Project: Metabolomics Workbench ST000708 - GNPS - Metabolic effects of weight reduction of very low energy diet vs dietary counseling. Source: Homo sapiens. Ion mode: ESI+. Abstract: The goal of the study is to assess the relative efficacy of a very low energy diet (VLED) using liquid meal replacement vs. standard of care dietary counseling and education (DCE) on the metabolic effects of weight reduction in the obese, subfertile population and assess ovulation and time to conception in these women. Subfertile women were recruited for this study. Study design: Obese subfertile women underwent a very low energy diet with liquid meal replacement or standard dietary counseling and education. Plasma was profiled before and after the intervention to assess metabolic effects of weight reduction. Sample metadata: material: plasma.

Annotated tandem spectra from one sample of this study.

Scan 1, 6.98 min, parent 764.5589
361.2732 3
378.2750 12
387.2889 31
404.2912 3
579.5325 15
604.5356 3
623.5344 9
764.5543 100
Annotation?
Likely formula C44H78NO7P ([M+H]+, ion C44H79NO7P+). Likely class: Glycerophospholipids. Confidence 0.99.
Annotated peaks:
- 764.5543 precursor
- 579.5325 C37H71O4+
- 404.2912 C21H43NO4P+
- 387.2889 C25H39O3+
- 378.2750 C19H41NO4P+
- 361.2732 C23H37O3+

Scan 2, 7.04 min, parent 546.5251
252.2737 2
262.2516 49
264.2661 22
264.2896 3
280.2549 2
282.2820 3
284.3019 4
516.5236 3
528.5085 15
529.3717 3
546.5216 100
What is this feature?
Tentative composition C36H68NO2+. This ion alone may not settle the call. Confidence 0.82.
Annotated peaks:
- 546.5216 precursor
- 262.2516 C18H32N+

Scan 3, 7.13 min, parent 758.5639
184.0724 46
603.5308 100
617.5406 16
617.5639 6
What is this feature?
The ion is C42H81NO8P+. Likely class: Glycerophospholipids. Confidence 0.99.
Annotated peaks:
- 603.5308 C39H71O4+
- 184.0724 C5H15NO4P+

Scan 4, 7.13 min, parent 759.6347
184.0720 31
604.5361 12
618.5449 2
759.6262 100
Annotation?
Fragments are those of a sphingomyelin. Mass fits SM 38:1;O2, C43H87N2O6P, as [M+H]+.
Annotated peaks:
- 759.6262 precursor
- 184.0720 C5H15NO4P+

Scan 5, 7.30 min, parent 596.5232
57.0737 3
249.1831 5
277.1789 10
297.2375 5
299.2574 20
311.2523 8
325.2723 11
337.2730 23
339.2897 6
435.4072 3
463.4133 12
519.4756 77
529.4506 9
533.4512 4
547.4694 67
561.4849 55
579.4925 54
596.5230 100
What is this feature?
diacylglycerol; DG 33:2; C36H66O5; [M+NH4]+.
Annotated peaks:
- 596.5230 precursor
- 561.4849 C36H65O4+ (H2O + NH3 lost)
- 547.4694 C35H63O4+ (CH7NO lost)
- 519.4756 C34H63O3+ (C2H7NO2 lost)
- 463.4133 C30H55O3+
- 339.2897 C21H39O3+
- 337.2730 C21H37O3+
- 325.2723 C20H37O3+
- 299.2574 C18H35O3+
- 277.1789 C17H25O3+
- 249.1831 C16H25O2+

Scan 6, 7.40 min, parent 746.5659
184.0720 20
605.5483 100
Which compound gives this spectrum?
The ion is C41H81NO8P+. Likely class: Glycerophospholipids. Confidence 1.00.
Annotated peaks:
- 605.5483 C39H73O4+
- 184.0720 C5H15NO4P+

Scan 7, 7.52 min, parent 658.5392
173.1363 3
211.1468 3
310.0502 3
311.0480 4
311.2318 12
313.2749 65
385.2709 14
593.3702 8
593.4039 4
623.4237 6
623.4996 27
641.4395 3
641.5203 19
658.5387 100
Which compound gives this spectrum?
The ion is C41H72NO5+. Likely class: Glycerolipids. Confidence 1.00.
Annotated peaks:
- 658.5387 precursor
- 623.4996 C41H67O4+ (H2O + NH3 lost)
- 385.2709 C25H37O3+
- 313.2749 C22H35N+•
- 211.1468 C16H19+

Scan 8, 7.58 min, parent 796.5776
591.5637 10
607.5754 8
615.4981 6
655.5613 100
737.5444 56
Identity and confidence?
Fragments are those of a phosphatidylethanolamine. Mass fits PE 40:4, C45H82NO8P, as [M+H]+.
Annotated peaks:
- 737.5444 C43H78O7P+ (C2H5NO lost)
- 655.5613 C43H75O4+
- 615.4981 C39H67O5+

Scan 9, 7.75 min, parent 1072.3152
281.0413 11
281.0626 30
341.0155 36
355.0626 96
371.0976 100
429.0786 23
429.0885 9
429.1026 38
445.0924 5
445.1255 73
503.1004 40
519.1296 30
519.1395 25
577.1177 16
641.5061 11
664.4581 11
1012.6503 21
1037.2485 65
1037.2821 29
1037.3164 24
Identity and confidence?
Not annotated.

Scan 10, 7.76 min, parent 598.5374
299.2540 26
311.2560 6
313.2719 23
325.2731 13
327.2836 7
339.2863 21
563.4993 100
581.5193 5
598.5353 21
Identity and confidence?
diacylglycerol; DG 33:1; C36H68O5; [M+NH4]+.
Annotated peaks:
- 598.5353 precursor
- 563.4993 C36H67O4+ (H2O + NH3 lost)
- 325.2731 C20H37O3+
- 313.2719 C19H37O3+
- 311.2560 C19H35O3+

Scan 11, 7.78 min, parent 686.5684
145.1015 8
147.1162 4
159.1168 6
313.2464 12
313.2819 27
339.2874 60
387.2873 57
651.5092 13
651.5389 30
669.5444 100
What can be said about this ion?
Likely formula C43H72O5 ([M+NH4]+, ion C43H76NO5+). Likely class: Glycerolipids. Confidence 0.96.
Annotated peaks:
- 669.5444 C43H73O5+ (NH3 lost)
- 387.2873 C25H39O3+
- 339.2874 C21H39O3+
- 159.1168 C12H15+
- 147.1162 C11H15+
- 145.1015 C11H13+

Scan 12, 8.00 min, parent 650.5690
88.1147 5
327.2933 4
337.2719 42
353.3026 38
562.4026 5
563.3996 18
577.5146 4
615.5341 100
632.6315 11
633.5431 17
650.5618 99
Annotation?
Head-group and chain ions give diacylglycerol: DG 18:2_19:1, C40H72O5, [M+NH4]+.
Annotated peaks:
- 633.5431 C40H73O5+ (NH3 lost)
- 615.5341 C40H71O4+ (H2O + NH3 lost)
- 577.5146 C37H69O4+ (C3H7NO lost)
- 353.3026 C22H41O3+
- 337.2719 C21H37O3+

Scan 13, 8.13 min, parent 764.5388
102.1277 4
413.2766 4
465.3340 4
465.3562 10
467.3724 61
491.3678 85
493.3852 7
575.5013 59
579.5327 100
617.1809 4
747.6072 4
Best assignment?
The ion is C40H79NO10P+. Likely class: Glycerophospholipids. Confidence 0.96.
Annotated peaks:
- 579.5327 C37H71O4+
- 575.5013 C37H67O4+
- 493.3852 C30H53O5+
- 467.3724 C28H51O5+
- 465.3562 C28H49O5+
- 465.3340 C24H50O6P+
- 102.1277 C6H16N+

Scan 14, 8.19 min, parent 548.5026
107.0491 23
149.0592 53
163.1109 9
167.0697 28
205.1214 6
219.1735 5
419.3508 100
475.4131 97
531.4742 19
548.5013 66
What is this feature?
The ion is C35H66NO3+. Likely class: Fatty Acyls. Confidence 1.00.
Annotated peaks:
- 548.5013 precursor
- 531.4742 C35H63O3+ (NH3 lost)
- 475.4131 C31H55O3+ (C4H11N lost)
- 419.3508 C27H47O3+
- 219.1735 C15H23O+
- 205.1214 C13H17O2+
- 167.0697 C9H11O3+
- 163.1109 C11H15O+
- 149.0592 C9H9O2+
- 107.0491 C7H7O+

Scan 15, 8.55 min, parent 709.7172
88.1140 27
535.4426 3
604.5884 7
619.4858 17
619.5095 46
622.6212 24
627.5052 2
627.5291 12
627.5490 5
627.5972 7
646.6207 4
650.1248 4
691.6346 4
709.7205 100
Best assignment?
No annotation.

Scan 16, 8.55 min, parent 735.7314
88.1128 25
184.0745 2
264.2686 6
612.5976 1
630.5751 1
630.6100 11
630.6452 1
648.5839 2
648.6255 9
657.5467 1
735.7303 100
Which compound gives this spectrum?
Not annotated.

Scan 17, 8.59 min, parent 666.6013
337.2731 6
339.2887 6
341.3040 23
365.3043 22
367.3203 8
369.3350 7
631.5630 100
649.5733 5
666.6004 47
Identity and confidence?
Level 3: DG 38:2 | C41H76O5 | [M+NH4]+. Only the total of carbons and double bonds is known.
Annotated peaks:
- 666.6004 precursor
- 649.5733 C41H77O5+ (NH3 lost)
- 631.5630 C41H75O4+ (H2O + NH3 lost)
- 369.3350 C23H45O3+
- 367.3203 C23H43O3+
- 365.3043 C23H41O3+
- 341.3040 C21H41O3+
- 339.2887 C21H39O3+
- 337.2731 C21H37O3+

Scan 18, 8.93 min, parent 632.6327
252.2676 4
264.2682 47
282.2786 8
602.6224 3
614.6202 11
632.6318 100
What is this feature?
The ion is C42H82NO2+. Likely class: Sphingolipids. Confidence 1.00.
Annotated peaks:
- 632.6318 precursor
- 614.6202 C42H80NO+ (H2O lost)
- 602.6224 C41H80NO+ (CH2O lost)
- 282.2786 C18H36NO+
- 264.2682 C18H34N+
- 252.2676 C17H34N+

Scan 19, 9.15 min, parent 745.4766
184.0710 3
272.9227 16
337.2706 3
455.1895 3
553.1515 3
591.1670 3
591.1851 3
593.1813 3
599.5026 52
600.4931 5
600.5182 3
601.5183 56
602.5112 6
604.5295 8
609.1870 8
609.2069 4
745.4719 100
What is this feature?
Unassigned.

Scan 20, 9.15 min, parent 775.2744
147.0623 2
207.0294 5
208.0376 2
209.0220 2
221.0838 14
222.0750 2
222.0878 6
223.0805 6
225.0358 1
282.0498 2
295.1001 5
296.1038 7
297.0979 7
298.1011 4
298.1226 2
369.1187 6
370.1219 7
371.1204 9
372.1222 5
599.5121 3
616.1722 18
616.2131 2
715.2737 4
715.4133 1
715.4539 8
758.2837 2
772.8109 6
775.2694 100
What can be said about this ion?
No annotation.

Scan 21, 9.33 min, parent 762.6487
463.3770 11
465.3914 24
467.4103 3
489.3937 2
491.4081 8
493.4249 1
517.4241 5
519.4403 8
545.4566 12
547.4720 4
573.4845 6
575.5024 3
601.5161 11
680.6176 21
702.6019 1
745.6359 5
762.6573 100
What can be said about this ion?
Not annotated.

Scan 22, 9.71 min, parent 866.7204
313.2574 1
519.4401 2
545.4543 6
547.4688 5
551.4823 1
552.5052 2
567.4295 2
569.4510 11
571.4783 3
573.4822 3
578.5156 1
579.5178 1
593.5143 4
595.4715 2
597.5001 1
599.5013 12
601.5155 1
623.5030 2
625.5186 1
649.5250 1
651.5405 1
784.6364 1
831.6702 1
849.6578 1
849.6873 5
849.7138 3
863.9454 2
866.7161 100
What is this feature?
The ion is C55H96NO6+. Likely class: Glycerolipids. Confidence 0.99.
Annotated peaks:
- 866.7161 precursor
- 849.7138 C55H95NO5+•
- 625.5186 C41H69O4+
- 623.5030 C41H67O4+
- 601.5155 C39H69O4+
- 599.5013 C39H67O4+
- 595.4715 C39H63O4+
- 578.5156 C36H68NO4+
- 567.4295 C36H57NO4+•
- 551.4823 C38H63O2+
- 547.4688 C35H63O4+
- 545.4543 C35H61O4+
- 519.4401 C33H59O4+
